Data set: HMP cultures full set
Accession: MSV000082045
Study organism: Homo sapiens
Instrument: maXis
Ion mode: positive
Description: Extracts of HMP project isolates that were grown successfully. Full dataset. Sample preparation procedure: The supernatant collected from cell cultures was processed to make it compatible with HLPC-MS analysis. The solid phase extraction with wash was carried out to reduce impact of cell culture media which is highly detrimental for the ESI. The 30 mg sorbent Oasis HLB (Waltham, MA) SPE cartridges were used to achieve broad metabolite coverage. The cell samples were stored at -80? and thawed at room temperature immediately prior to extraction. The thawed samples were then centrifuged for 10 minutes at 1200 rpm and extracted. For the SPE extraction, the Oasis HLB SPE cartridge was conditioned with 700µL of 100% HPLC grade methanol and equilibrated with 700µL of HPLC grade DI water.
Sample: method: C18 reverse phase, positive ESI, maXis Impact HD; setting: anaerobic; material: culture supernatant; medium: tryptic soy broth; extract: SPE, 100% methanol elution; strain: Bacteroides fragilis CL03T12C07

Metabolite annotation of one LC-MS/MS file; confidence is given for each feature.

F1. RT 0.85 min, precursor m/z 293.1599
83.061;0.14 <C4H7N2+>, 86.096;0.24 <C5H12N+>, 95.061;0.25 <C5H7N2+>, 110.069;0.11, 124.086;0.12 <C6H10N3+>, 134.068;0.13, 136.085;0.11, 139.124;0.17 <C8H15N2+>, 219.160;0.85 <C12H19N4+ (loss of C2H2O3)>, 221.176;0.32 <C12H21N4+ (loss of C2O3)>, 247.155;0.63 <C13H19N4O+ (loss of CH2O2)>, 265.163;0.13, 275.148;0.14 <C14H19N4O2+ (loss of H2O)>, 293.161;1.00 <C14H21N4O3+ precursor>
Call: Ion formula C14H21N4O3+; adduct and structure open. Likely class: Carboxylic acids and derivatives. Estimated probability 0.99.
Structure candidates for C14H20N4O3 [M+H]+, most likely first: 0.10 CC(C)CC1NC=CN(C(Cc2cnc[nH]2)C(=O)O)C1=O (in silico); 0.90 none of these

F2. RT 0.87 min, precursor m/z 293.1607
83.061;0.13 <C4H7N2+>, 86.096;0.31 <C5H12N+>, 124.087;0.08 <C6H10N3+>, 136.085;0.11, 137.108;0.10 <C8H13N2+>, 139.123;0.15 <C8H15N2+>, 219.160;0.69 <C12H19N4+ (loss of C2H2O3)>, 220.165;0.07, 221.176;0.30 <C12H21N4+ (loss of C2O3)>, 247.155;0.63 <C13H19N4O+ (loss of CH2O2)>, 248.158;0.07, 265.167;0.13 <C13H21N4O2+ (loss of CO)>, 275.150;0.16 <C14H19N4O2+ (loss of H2O)>, 293.161;1.00 <C14H21N4O3+ precursor>
Call: Ion formula C14H21N4O3+; adduct and structure open. Likely class: Carboxylic acids and derivatives. Estimated probability 0.99.
Structure candidates for C14H20N4O3 [M+H]+, most likely first: 0.10 CC(C)CC1NC=CN(C(Cc2cnc[nH]2)C(=O)O)C1=O (in silico); 0.90 none of these

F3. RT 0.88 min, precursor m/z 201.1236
86.097;0.45 <C5H12N+>, 87.101;0.09, 99.055;0.13 <C4H7N2O+>, 110.072;0.14, 114.090;0.06 <C6H12NO+ (loss of C3H5NO2)>, 127.085;0.11 <C6H11N2O+ (loss of C3H6O2)>, 128.107;0.07 <C7H14NO+ (loss of C2H3NO2)>, 141.099;0.08, 143.078;0.07, 155.082;0.73 <C7H11N2O2+ (loss of C2H6O)>, 156.101;0.05 <C8H14NO2+ (loss of CH3NO)>, 173.128;0.30 <C8H17N2O2+ (loss of CO)>, 183.124;0.07, 201.124;1.00 <C9H17N2O3+ precursor>
Call: Ion formula C9H17N2O3+; adduct and structure open. May be an in-source fragment. Estimated probability 1.00.

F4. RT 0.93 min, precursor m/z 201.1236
84.043;0.10 <C4H6NO+>, 86.094;0.29, 99.054;0.04, 114.090;0.05 <C6H12NO+ (loss of C3H5NO2)>, 126.092;0.06 <C7H12NO+ (loss of C2H5NO2)>, 127.086;0.16 <C6H11N2O+ (loss of C3H6O2)>, 128.108;0.06 <C7H14NO+ (loss of C2H3NO2)>, 141.098;0.07, 155.082;1.00 <C7H11N2O2+ (loss of C2H6O)>, 155.114;0.10, 173.127;0.39 <C8H17N2O2+ (loss of CO)>, 175.117;0.04, 183.107;0.09, 201.124;0.76 <C9H17N2O3+ precursor>
Call: Ion formula C9H17N2O3+; adduct and structure open. May be an in-source fragment. Estimated probability 1.00.

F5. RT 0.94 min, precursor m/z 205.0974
118.065;0.10 <C8H8N+ (loss of C3H5NO2)>, 132.080;0.06 <C9H10N+ (loss of C2H3NO2)>, 143.072;0.04, 144.081;0.07 <C10H10N+ (loss of CH3NO2)>, 146.060;0.24 <C9H8NO+ (loss of C2H5NO)>, 155.082;0.04, 156.085;0.05, 159.091;0.07 <C10H11N2+ (loss of CH2O2)>, 170.058;0.05, 188.071;1.00 <C11H10NO2+ (loss of NH3)>, 189.074;0.12, 205.096;0.08 <C11H13N2O2+ precursor>
Call: [M+H]+, C11H12N2O2, c1[nH]c2ccccc2c1CC(N)C(=O)O, Tryptophan [level 2] Could also be O=C(O)CNCc1c[nH]c2ccccc12.

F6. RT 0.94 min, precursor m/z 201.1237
84.043;0.09, 86.096;0.37 <C5H12N+>, 99.054;0.10 <C4H7N2O+>, 114.091;0.11 <C6H12NO+ (loss of C3H5NO2)>, 127.048;0.07, 127.084;0.15, 128.105;0.06, 141.101;0.06 <C7H13N2O+ (loss of C2H4O2)>, 155.081;1.00 <C7H11N2O2+ (loss of C2H6O)>, 156.094;0.07, 173.128;0.29 <C8H17N2O2+ (loss of CO)>, 174.125;0.09, 183.116;0.14, 201.123;0.64 <C9H17N2O3+ precursor>
Call: C9H17N2O3+; most likely C9H16N2O3 as [M+H]+. No structure assigned. Likely class: Carboxylic acids and derivatives. Estimated probability 0.94.
Structure candidates for C9H16N2O3 [M+H]+, most likely first: 0.32 CC(C)CC1N=C(O)C(CO)N=C1O; 0.15 Cyclo-(Ile-Ser), CCC(C)C1NC(=O)C(CO)NC1=O; 0.06 1,3-diethyl-6-(hydroxymethyl)piperazine-2,5-dione, CCC1NC(=O)C(CO)N(CC)C1=O; 0.47 none of these

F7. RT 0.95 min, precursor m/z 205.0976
115.052;0.03, 118.064;0.10 <C8H8N+ (loss of C3H5NO2)>, 132.080;0.07 <C9H10N+ (loss of C2H3NO2)>, 142.066;0.04 <C10H8N+ (loss of CH5NO2)>, 143.073;0.07, 144.080;0.07 <C10H10N+ (loss of CH3NO2)>, 146.060;0.22 <C9H8NO+ (loss of C2H5NO)>, 155.081;0.05, 156.083;0.07, 159.092;0.06 <C10H11N2+ (loss of CH2O2)>, 170.060;0.03 <C11H8NO+ (loss of H2O + NH3)>, 188.071;1.00 <C11H10NO2+ (loss of NH3)>, 189.073;0.12, 205.097;0.05 <C11H13N2O2+ precursor>
Call: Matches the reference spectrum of Tryptophan. Formula C11H12N2O2, ion [M+H]+, structure O=C(O)C(N)Cc1c[nH]c2ccccc12. The spectrum does not separate it from O=C(O)CNCc1c[nH]c2ccccc12.

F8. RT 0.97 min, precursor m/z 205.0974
115.055;0.04 <C9H7+ (loss of C2H6N2O2)>, 118.065;0.14 <C8H8N+ (loss of C3H5NO2)>, 132.080;0.04 <C9H10N+ (loss of C2H3NO2)>, 142.064;0.03 <C10H8N+ (loss of CH5NO2)>, 143.073;0.05, 144.080;0.08 <C10H10N+ (loss of CH3NO2)>, 146.061;0.27 <C9H8NO+ (loss of C2H5NO)>, 147.063;0.05, 155.080;0.07, 156.086;0.08, 159.092;0.08 <C10H11N2+ (loss of CH2O2)>, 170.060;0.04 <C11H8NO+ (loss of H2O + NH3)>, 188.071;1.00 <C11H10NO2+ (loss of NH3)>, 189.074;0.09
Call: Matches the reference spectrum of Tryptophan. Formula C11H12N2O2, ion [M+H]+, structure NC(Cc1c[nH]c2ccccc12)C(=O)O. The spectrum does not separate it from O=C(O)CNCc1c[nH]c2ccccc12.

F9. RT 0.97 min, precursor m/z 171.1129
75.057;0.02, 86.096;0.20 <C5H12N+ (loss of C3H3NO2)>, 96.076;0.02, 97.064;0.04 <C6H9O+ (loss of C2H6N2O)>, 98.095;0.02, 109.081;0.02, 114.092;0.07 <C6H12NO+ (loss of C2H3NO)>, 114.111;0.03, 115.050;0.03 <C4H7N2O2+ (loss of C4H8)>, 126.091;0.14 <C7H12NO+ (loss of CH3NO)>, 141.100;0.04, 142.102;0.03, 143.118;0.07 <C7H15N2O+ (loss of CO)>, 171.114;1.00 <C8H15N2O2+ precursor>
Call: C8H15N2O2+; most likely C8H14N2O2 as [M+H]+. No structure assigned. Estimated probability 0.94.
Structure candidates for C8H14N2O2 [M+H]+, most likely first: 0.35 3-(2-methylpropyl)piperazine-2,5-dione, CC(C)CC1NC(=O)CNC1=O; 0.15 CCC(C)C1NC(=O)CNC1=O; 0.50 none of these

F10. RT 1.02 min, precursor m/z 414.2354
86.096;0.07 <C5H12N+>, 130.051;0.04, 143.119;0.07 <C7H15N2O+>, 147.076;0.12 <C5H11N2O3+>, 171.112;0.04 <C8H15N2O2+>, 244.129;1.00 <C10H18N3O4+>, 245.133;0.11, 414.234;0.03
Call: C18H32N5O6+; most likely C18H31N5O6 as [M+H]+. No structure assigned. Estimated probability 0.98.
Structure candidates for C18H31N5O6 [M+H]+, most likely first: 0.11 CCC(C)C(NC(=O)CN)C(=O)N1CCCC1C(=O)NC(CCC(N)=O)C(=O)O (in silico); 0.05 CC(C)CC(NC(=O)CN)C(=O)N1CCCC1C(=O)NC(CCC(N)=O)C(=O)O (in silico); 0.84 none of these

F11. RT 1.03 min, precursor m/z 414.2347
86.096;0.06 <C5H12N+>, 130.049;0.09 <C5H8NO3+>, 143.115;0.05, 147.077;0.13 <C5H11N2O3+>, 244.128;1.00 <C10H18N3O4+>, 245.130;0.14
Call: C18H32N5O6+; most likely C18H31N5O6 as [M+H]+. No structure assigned. Estimated probability 0.98.
Structure candidates for C18H31N5O6 [M+H]+, most likely first: 0.11 CCC(C)C(NC(=O)CN)C(=O)N1CCCC1C(=O)NC(CCC(N)=O)C(=O)O (in silico); 0.05 CC(C)CC(NC(=O)CN)C(=O)N1CCCC1C(=O)NC(CCC(N)=O)C(=O)O (in silico); 0.84 none of these

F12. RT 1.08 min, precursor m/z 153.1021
80.049;0.02, 93.057;0.01, 96.063;0.02, 107.062;0.02, 121.075;0.02 <C7H9N2+ (loss of CH4O)>, 122.079;0.02, 123.092;0.28 <C7H11N2+ (loss of CH2O)>, 124.095;0.05, 135.092;0.42 <C8H11N2+ (loss of H2O)>, 153.102;1.00 <C8H13N2O+ precursor>
Call: C8H13N2O+; most likely C8H12N2O as [M+H]+. No structure assigned. Estimated probability 0.96.
Structure candidates for C8H12N2O [M+H]+, most likely first: 0.30 2-(3,6-dimethylpyrazin-2-yl)ethanol, Cc1cnc(C)c(CCO)n1; 0.07 2-(5,6-dimethylpyrazin-2-yl)ethanol, Cc1ncc(CCO)nc1C; 0.06 Cc1cnc(CCO)c(C)n1 (in silico); 0.57 none of these

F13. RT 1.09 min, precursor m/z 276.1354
84.045;0.19 <C4H6NO+>, 86.098;0.04, 91.054;0.04, 110.070;0.08 <C5H8N3+>, 116.070;0.11 <C5H10NO2+>, 120.080;1.00 <C8H10N+>, 121.083;0.05, 129.102;0.03, 186.092;0.06 <C12H12NO+ (loss of C2H6N2O2)>, 203.117;0.05 <C12H15N2O+ (loss of C2H3NO2)>, 231.113;0.54 <C13H15N2O2+ (loss of CH3NO)>, 232.114;0.07, 259.109;0.88 <C14H15N2O3+ (loss of NH3)>, 260.111;0.15
Call: Ion formula C14H18N3O3+; adduct and structure open. Likely class: Carboxylic acids and derivatives. Estimated probability 1.00.
Structure candidates for C14H17N3O3 [M+H]+, most likely first: 0.30 Cyclo(S-Phe-S-Gln), NC(=O)CCC1NC(=O)C(Cc2ccccc2)NC1=O; 0.70 none of these

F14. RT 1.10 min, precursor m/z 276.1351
83.060;0.04, 84.044;0.20 <C4H6NO+>, 86.097;0.05 <C5H12N+>, 110.071;0.11 <C5H8N3+>, 116.070;0.09 <C5H10NO2+>, 120.081;1.00 <C8H10N+>, 121.084;0.10, 129.101;0.04 <C6H13N2O+>, 186.092;0.10 <C12H12NO+ (loss of C2H6N2O2)>, 231.112;0.65 <C13H15N2O2+ (loss of CH3NO)>, 232.116;0.11, 259.108;0.82 <C14H15N2O3+ (loss of NH3)>, 260.112;0.17
Call: Ion formula C14H18N3O3+; adduct and structure open. Likely class: Carboxylic acids and derivatives. Estimated probability 1.00.
Structure candidates for C14H17N3O3 [M+H]+, most likely first: 0.30 Cyclo(S-Phe-S-Gln), NC(=O)CCC1NC(=O)C(Cc2ccccc2)NC1=O; 0.70 none of these

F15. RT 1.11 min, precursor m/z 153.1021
82.065;0.02 <C5H8N+ (loss of C3H5NO)>, 107.061;0.02 <C6H7N2+ (loss of C2H6O)>, 108.068;0.02, 113.964;0.03, 122.081;0.01, 123.092;0.33 <C7H11N2+ (loss of CH2O)>, 124.014;0.02, 124.044;0.01, 124.094;0.07, 125.075;0.02, 133.077;0.02, 135.091;0.31 <C8H11N2+ (loss of H2O)>, 136.094;0.02, 153.102;1.00 <C8H13N2O+ precursor>
Call: C8H13N2O+; most likely C8H12N2O as [M+H]+. No structure assigned. Estimated probability 0.95.
Structure candidates for C8H12N2O [M+H]+, most likely first: 0.30 2-(3,6-dimethylpyrazin-2-yl)ethanol, Cc1cnc(C)c(CCO)n1; 0.07 2-(5,6-dimethylpyrazin-2-yl)ethanol, Cc1ncc(CCO)nc1C; 0.06 Cc1cnc(CCO)c(C)n1 (in silico); 0.57 none of these

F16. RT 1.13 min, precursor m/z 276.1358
84.044;0.13 <C4H6NO+>, 86.095;0.07 <C5H12N+>, 110.072;0.13 <C5H8N3+>, 116.071;0.18 <C5H10NO2+>, 120.080;0.79 <C8H10N+>, 121.084;0.03, 155.096;0.04, 186.089;0.07, 231.112;0.70 <C13H15N2O2+ (loss of CH3NO)>, 232.116;0.11, 259.108;1.00 <C14H15N2O3+ (loss of NH3)>, 260.111;0.17, 266.125;0.04, 276.136;0.07 <C14H18N3O3+ precursor>
Call: Ion formula C14H18N3O3+; adduct and structure open. Estimated probability 1.00.
Structure candidates for C14H17N3O3 [M+H]+, most likely first: 0.30 Cyclo(S-Phe-S-Gln), NC(=O)CCC1NC(=O)C(Cc2ccccc2)NC1=O; 0.70 none of these

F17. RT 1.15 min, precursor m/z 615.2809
84.081;0.07 <C5H10N+>, 129.102;0.25 <C6H13N2O+>, 150.057;0.05 <C5H12NO2S+>, 181.097;0.05 <C9H13N2O2+>, 222.123;0.06 <C11H16N3O2+>, 240.133;0.12 <C11H18N3O3+>, 247.111;0.45, 248.117;0.07, 286.138;0.06, 351.164;0.03, 369.175;0.08, 376.151;0.04, 466.228;0.03, 615.279;1.00 <C26H43N6O9S+ precursor>
Call: C26H43N6O9S+; most likely C26H42N6O9S as [M+H]+. No structure assigned. Estimated probability 0.93.
Structure candidates for C26H42N6O9S [M+H]+, most likely first: 0.23 CSCCC(NC(=O)C1CCCN1C(=O)C(CCC(=O)O)NC(=O)C(CCCCN)NC(=O)C1CCC(=O)N1)C(=O)O (in silico); 0.77 none of these

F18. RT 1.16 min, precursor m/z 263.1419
86.096;0.21 <C5H12N+>, 91.053;0.13 <C7H7+>, 104.052;1.00 <C4H10NS+>, 120.080;0.89 <C8H10N+>, 132.102;0.09 <C6H14NO2+>, 157.132;0.16 <C8H17N2O+>, 175.085;0.11, 203.081;0.19, 215.139;0.17 <C10H19N2O3+ (loss of CH4S)>, 217.134;0.10, 244.165;0.15, 245.092;0.62, 246.093;0.12, 263.143;0.20 <C11H23N2O3S+ precursor>
Call: C11H23N2O3S+; most likely C11H22N2O3S as [M+H]+. No structure assigned. Estimated probability 0.98.

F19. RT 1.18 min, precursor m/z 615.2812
129.102;0.25 <C6H13N2O+>, 150.059;0.04 <C5H12NO2S+>, 181.096;0.05 <C9H13N2O2+>, 195.110;0.05, 209.093;0.04 <C10H13N2O3+>, 222.124;0.07 <C11H16N3O2+>, 240.136;0.07, 247.111;0.57, 248.113;0.04, 249.108;0.04, 351.167;0.05, 369.176;0.12 <C16H25N4O6+>, 376.156;0.05, 615.281;1.00 <C26H43N6O9S+ precursor>
Call: C26H43N6O9S+; most likely C26H42N6O9S as [M+H]+. No structure assigned. Estimated probability 0.94.
Structure candidates for C26H42N6O9S [M+H]+, most likely first: 0.23 CSCCC(NC(=O)C1CCCN1C(=O)C(CCC(=O)O)NC(=O)C(CCCCN)NC(=O)C1CCC(=O)N1)C(=O)O (in silico); 0.77 none of these

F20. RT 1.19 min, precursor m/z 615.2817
84.081;0.06 <C5H10N+>, 129.102;0.26 <C6H13N2O+>, 150.059;0.07 <C5H12NO2S+>, 181.097;0.06 <C9H13N2O2+>, 209.093;0.04 <C10H13N2O3+>, 222.123;0.06 <C11H16N3O2+>, 240.135;0.11, 247.112;0.54, 248.116;0.05, 286.141;0.07, 351.167;0.05, 369.176;0.11 <C16H25N4O6+>, 376.157;0.06, 615.281;1.00 <C26H43N6O9S+ precursor>
Call: C26H43N6O9S+; most likely C26H42N6O9S as [M+H]+. No structure assigned. Estimated probability 0.94.
Structure candidates for C26H42N6O9S [M+H]+, most likely first: 0.23 CSCCC(NC(=O)C1CCCN1C(=O)C(CCC(=O)O)NC(=O)C(CCCCN)NC(=O)C1CCC(=O)N1)C(=O)O (in silico); 0.77 none of these

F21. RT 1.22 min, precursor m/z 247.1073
102.055;0.16 <C4H8NO2+>, 115.054;0.10 <C9H7+>, 120.080;0.40 <C8H10N+>, 123.077;0.18, 128.061;0.16 <C10H8+•>, 129.069;0.14 <C10H9+>, 130.064;0.23, 132.082;0.15 <C9H10N+>, 144.079;0.21, 156.081;1.00 <C11H10N+ (loss of C2H5NO3)>, 157.084;0.21, 174.091;0.23 <C11H12NO+ (loss of C2H3NO2)>, 230.080;0.20 <C13H12NO3+ (loss of NH3)>, 247.108;0.20 <C13H15N2O3+ precursor>
Call: Ion formula C13H15N2O3+; adduct and structure open. Estimated probability 1.00.

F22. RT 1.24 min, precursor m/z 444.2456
86.095;0.06 <C5H12N+>, 130.050;0.11 <C5H8NO3+>, 147.075;0.15 <C5H11N2O3+>, 173.128;0.10 <C8H17N2O2+>, 244.129;1.00 <C10H18N3O4+>, 245.132;0.09
Call: C19H34N5O7+; most likely C19H33N5O7 as [M+H]+. No structure assigned. Estimated probability 0.97.
Structure candidates for C19H33N5O7 [M+H]+, most likely first: 0.13 CCC(C)C(NC(=O)C(N)CO)C(=O)N1CCCC1C(=O)NC(CCC(N)=O)C(=O)O (in silico); 0.06 CC(C)CC(NC(=O)C(N)CO)C(=O)N1CCCC1C(=O)NC(CCC(N)=O)C(=O)O (in silico); 0.81 none of these

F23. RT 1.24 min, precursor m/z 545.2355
110.070;0.07, 125.071;0.16 <C6H9N2O+>, 130.065;0.19 <C9H8N+>, 132.081;0.08 <C9H10N+>, 147.075;0.08 <C5H11N2O3+>, 159.092;0.43 <C10H11N2+>, 170.062;0.19, 256.144;0.30 <C15H18N3O+>, 262.104;0.13 <C9H16N3O6+>, 284.141;0.35, 331.163;0.11, 399.167;0.24 <C20H23N4O5+>, 448.181;0.08 <C20H26N5O7+ (loss of C5H7NO)>, 545.235;1.00 <C25H33N6O8+ precursor>
Call: C25H33N6O8+; most likely C25H32N6O8 as [M+H]+. No structure assigned. Estimated probability 0.96.
Structure candidates for C25H32N6O8 [M+H]+, most likely first: 0.21 NC(=O)CCC(NC(=O)C(CC(=O)O)NC(=O)C(Cc1c[nH]c2ccccc12)NC(=O)C1CCCN1)C(=O)O (in silico); 0.79 none of these

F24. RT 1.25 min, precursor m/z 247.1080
86.095;0.20, 87.101;0.15, 120.079;0.39, 129.068;0.14, 130.064;0.18 <C9H8N+>, 144.081;0.20 <C10H10N+>, 156.080;1.00 <C11H10N+ (loss of C2H5NO3)>, 157.082;0.13, 170.059;0.13 <C11H8NO+ (loss of C2H7NO2)>, 174.091;0.43 <C11H12NO+ (loss of C2H3NO2)>, 184.076;0.12 <C12H10NO+ (loss of CH5NO2)>, 229.098;0.14 <C13H13N2O2+ (loss of H2O)>, 230.082;0.31 <C13H12NO3+ (loss of NH3)>, 247.109;0.41 <C13H15N2O3+ precursor>
Call: Ion formula C13H15N2O3+; adduct and structure open. Estimated probability 1.00.

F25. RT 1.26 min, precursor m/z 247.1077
86.096;0.28, 87.099;0.14, 120.081;0.37 <C8H10N+>, 129.067;0.25, 131.073;0.09, 132.082;0.14, 156.080;1.00 <C11H10N+ (loss of C2H5NO3)>, 157.083;0.11, 174.092;0.19 <C11H12NO+ (loss of C2H3NO2)>, 188.074;0.17, 193.096;0.09 <C10H13N2O2+ (loss of C3H2O)>, 205.093;0.09, 230.080;0.36 <C13H12NO3+ (loss of NH3)>, 247.110;0.25 <C13H15N2O3+ precursor>
Call: C13H15N2O3+; most likely C13H14N2O3 as [M+H]+. No structure assigned. Estimated probability 0.94.
Structure candidates for C13H14N2O3 [M+H]+, most likely first: 0.50 O=C(O)C1Cc2c([nH]c3ccccc23)C(CO)N1; 0.04 O=C(O)C1Cc2c([nH]c3ccccc23)CN1CO; 0.03 N-Acetyltryptophan, CC(=O)NC(Cc1c[nH]c2ccccc12)C(=O)O; 0.43 none of these

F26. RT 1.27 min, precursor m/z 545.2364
110.072;0.07, 125.070;0.24 <C6H9N2O+>, 130.051;0.10 <C8H6N2+•>, 130.064;0.12 <C9H8N+>, 132.080;0.11 <C9H10N+>, 159.091;0.66 <C10H11N2+>, 170.060;0.12 <C11H8NO+>, 256.145;0.23, 262.104;0.13 <C9H16N3O6+>, 284.141;0.46, 285.145;0.17, 399.165;0.31 <C20H23N4O5+>, 400.170;0.10, 545.235;1.00 <C25H33N6O8+ precursor>
Call: C25H33N6O8+; most likely C25H32N6O8 as [M+H]+. No structure assigned. Estimated probability 0.97.
Structure candidates for C25H32N6O8 [M+H]+, most likely first: 0.21 NC(=O)CCC(NC(=O)C(CC(=O)O)NC(=O)C(Cc1c[nH]c2ccccc12)NC(=O)C1CCCN1)C(=O)O (in silico); 0.79 none of these

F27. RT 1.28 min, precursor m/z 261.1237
86.098;0.03, 107.049;0.24 <C7H7O+>, 108.051;0.02, 110.071;0.02, 113.070;0.04 <C5H9N2O+>, 136.076;0.29 <C8H10NO+>, 137.079;0.03, 154.073;0.08 <C7H10N2O2+•>, 155.082;0.12 <C7H11N2O2+>, 188.071;0.04, 205.097;0.03, 216.109;0.02, 233.127;0.07 <C13H17N2O2+ (loss of CO)>, 261.124;1.00 <C14H17N2O3+ precursor>
Call: C14H16N2O3, [M+H]+: cyclo(tyrosyl-prolyl) or an isomer (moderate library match). O=C1C(Cc2ccc(O)cc2)N=C(O)C2CCCN12

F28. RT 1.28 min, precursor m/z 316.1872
84.044;0.17 <C4H6NO+>, 84.081;0.18 <C5H10N+>, 86.096;0.40 <C5H12N+>, 116.070;1.00 <C5H10NO2+>, 119.048;0.09 <C8H7O+>, 129.102;0.37 <C6H13N2O+>, 130.064;0.20 <C9H8N+>, 136.076;0.61 <C8H10NO+>, 173.129;0.66 <C8H17N2O2+>, 201.123;0.19 <C9H17N2O3+>, 244.128;0.33 <C10H18N3O4+ (loss of C4H8O)>, 270.128;0.09, 292.165;0.09, 298.120;0.14
Call: C14H26N3O5+; most likely C14H25N3O5 as [M+H]+. No structure assigned. Estimated probability 0.95.

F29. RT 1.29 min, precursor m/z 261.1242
86.096;0.02, 107.049;0.22 <C7H7O+>, 113.072;0.03 <C5H9N2O+>, 119.048;0.03 <C8H7O+>, 136.076;0.30 <C8H10NO+>, 137.079;0.02, 147.045;0.03 <C9H7O2+>, 154.074;0.09 <C7H10N2O2+•>, 155.081;0.11 <C7H11N2O2+>, 156.084;0.02, 188.071;0.02, 216.105;0.02, 233.127;0.08 <C13H17N2O2+ (loss of CO)>, 261.124;1.00 <C14H17N2O3+ precursor>
Call: C14H16N2O3, [M+H]+: cyclo(tyrosyl-prolyl) or an isomer (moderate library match). O=C1C(Cc2ccc(O)cc2)N=C(O)C2CCCN12

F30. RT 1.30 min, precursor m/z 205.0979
82.030;0.05, 91.052;0.05, 114.044;0.14, 120.081;1.00 <C8H10N+ (loss of C3H3NO2)>, 121.084;0.11, 131.051;0.10, 132.081;0.17 <C9H10N+ (loss of C2H3NO2)>, 144.081;0.05 <C10H10N+ (loss of CH3NO2)>, 146.059;0.08 <C9H8NO+ (loss of C2H5NO)>, 148.084;0.07, 160.074;0.08 <C10H10NO+ (loss of CH3NO)>, 177.104;0.12, 188.071;0.28 <C11H10NO2+ (loss of NH3)>, 205.098;0.73 <C11H13N2O2+ precursor>
Call: Ion formula C11H13N2O2+; adduct and structure open. Estimated probability 1.00.
Structure candidates for C11H12N2O2 [M+H]+, most likely first: 0.25 O=C1CNC(=O)C(Cc2ccccc2)N1; 0.75 none of these

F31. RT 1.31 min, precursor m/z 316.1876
84.079;0.07, 86.096;0.21 <C5H12N+>, 116.070;1.00 <C5H10NO2+>, 129.102;0.24 <C6H13N2O+>, 130.051;0.07 <C5H8NO3+>, 130.067;0.13, 136.076;0.32 <C8H10NO+>, 147.079;0.07, 173.129;0.67 <C8H17N2O2+>, 201.124;0.19 <C9H17N2O3+>, 244.130;0.25 <C10H18N3O4+ (loss of C4H8O)>, 270.126;0.07, 292.166;0.07, 298.119;0.07
Call: C14H26N3O5+; most likely C14H25N3O5 as [M+H]+. No structure assigned. Estimated probability 0.95.

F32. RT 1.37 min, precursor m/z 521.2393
107.049;0.07 <C7H7O+>, 136.075;0.15 <C8H10NO+>, 154.073;0.05, 155.081;0.09 <C7H11N2O2+>, 233.130;0.04, 261.124;1.00 <C14H17N2O3+>, 262.127;0.16
Call: Ion formula C28H33N4O6+; adduct and structure open. Estimated probability 1.00.

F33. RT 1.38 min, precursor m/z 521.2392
107.049;0.04 <C7H7O+>, 136.076;0.11 <C8H10NO+>, 155.081;0.05 <C7H11N2O2+>, 261.123;1.00 <C14H17N2O3+>, 262.126;0.17
Call: Ion formula C28H33N4O6+; adduct and structure open. Estimated probability 1.00.
